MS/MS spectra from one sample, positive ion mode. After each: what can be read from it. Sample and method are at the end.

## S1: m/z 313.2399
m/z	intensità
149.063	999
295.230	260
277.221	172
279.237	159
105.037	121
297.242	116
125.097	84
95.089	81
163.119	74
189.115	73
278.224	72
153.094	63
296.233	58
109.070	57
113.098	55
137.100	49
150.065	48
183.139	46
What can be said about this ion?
Best ion formula, uncertain: C18H33O4+. Estimated probability 0.86. Elutes at 5.2 min.
Fragment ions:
113.098 = C7H13O+
125.097 = C8H13O+ (C10H20O3 lost)
149.063 = C9H9O2+ (C9H24O2 lost)
153.094 = C9H13O2+ (C9H20O2 lost)
183.139 = C11H19O2+ (C7H14O2 lost)
189.115 = C9H17O4+ (C9H16 lost)
277.221 = C18H29O2+ (2 H2O lost)
295.230 = C18H31O3+ (H2O lost)

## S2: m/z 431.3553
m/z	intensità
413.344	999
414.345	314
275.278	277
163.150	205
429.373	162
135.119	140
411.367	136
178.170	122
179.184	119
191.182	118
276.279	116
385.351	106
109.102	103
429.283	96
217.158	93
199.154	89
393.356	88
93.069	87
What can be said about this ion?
Composition C28H47O3+; not identified further. Estimated probability 0.96. Elutes at 8.0 min.
Fragment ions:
93.069 = C7H9+
109.102 = C8H13+
135.119 = C10H15+
163.150 = C12H19+
191.182 = C14H23+
275.278 = C20H35+ (C8H12O3 lost)
385.351 = C27H45O+ (CH2O2 lost)
413.344 = C28H45O2+ (H2O lost)

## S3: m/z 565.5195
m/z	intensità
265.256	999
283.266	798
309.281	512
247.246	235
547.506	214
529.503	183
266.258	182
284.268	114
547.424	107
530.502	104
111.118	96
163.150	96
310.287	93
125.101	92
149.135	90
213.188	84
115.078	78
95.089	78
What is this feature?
Composition C36H69O4+; not identified further. Estimated probability 1.00. Elutes at 7.8 min.
Fragment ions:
111.118 = C8H15+
115.078 = C6H11O2+
149.135 = C11H17+
163.150 = C12H19+
213.188 = C13H25O2+
247.246 = C18H31+
265.256 = C18H33O+
283.266 = C18H35O2+
309.281 = C20H37O2+
529.503 = C36H65O2+ (2 H2O lost)

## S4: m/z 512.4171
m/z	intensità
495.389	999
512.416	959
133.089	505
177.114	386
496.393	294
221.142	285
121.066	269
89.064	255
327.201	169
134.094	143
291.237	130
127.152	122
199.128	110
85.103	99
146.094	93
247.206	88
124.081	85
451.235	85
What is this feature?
Composition C26H58NO8+; not identified further. Estimated probability 0.99. Elutes at 6.4 min.
Fragment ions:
85.103 = C6H13+
121.066 = C8H9O+
177.114 = C8H17O4+
221.142 = C10H21O5+
247.206 = C17H27O+
327.201 = C14H31O8+ (C12H27N lost)
495.389 = C26H55O8+ (NH3 lost)
512.416 = C26H58NO8+ (precursor)

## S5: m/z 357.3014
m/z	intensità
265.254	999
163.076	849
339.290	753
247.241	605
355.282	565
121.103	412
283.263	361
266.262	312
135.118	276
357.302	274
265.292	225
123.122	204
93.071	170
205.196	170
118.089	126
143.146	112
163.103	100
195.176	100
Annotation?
Composition C21H41O4+; not identified further. Estimated probability 0.99. Elutes at 7.4 min.
Fragment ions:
93.071 = C7H9+
121.103 = C9H13+
135.118 = C10H15+
195.176 = C13H23O+ (C8H18O3 lost)
265.254 = C18H33O+ (C3H8O3 lost)
265.292 = C19H37+ (C2H4O4 lost)
339.290 = C21H39O3+ (H2O lost)
357.302 = C21H41O4+ (precursor)

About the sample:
Organism or sample type: Homo sapiens
MS platform: maXis
Preparation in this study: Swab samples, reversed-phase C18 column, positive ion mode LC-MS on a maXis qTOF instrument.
Method: C18 column, positive mode, maXis
Material: skin swab, navel
Project: Surferbiome Morocco
Repository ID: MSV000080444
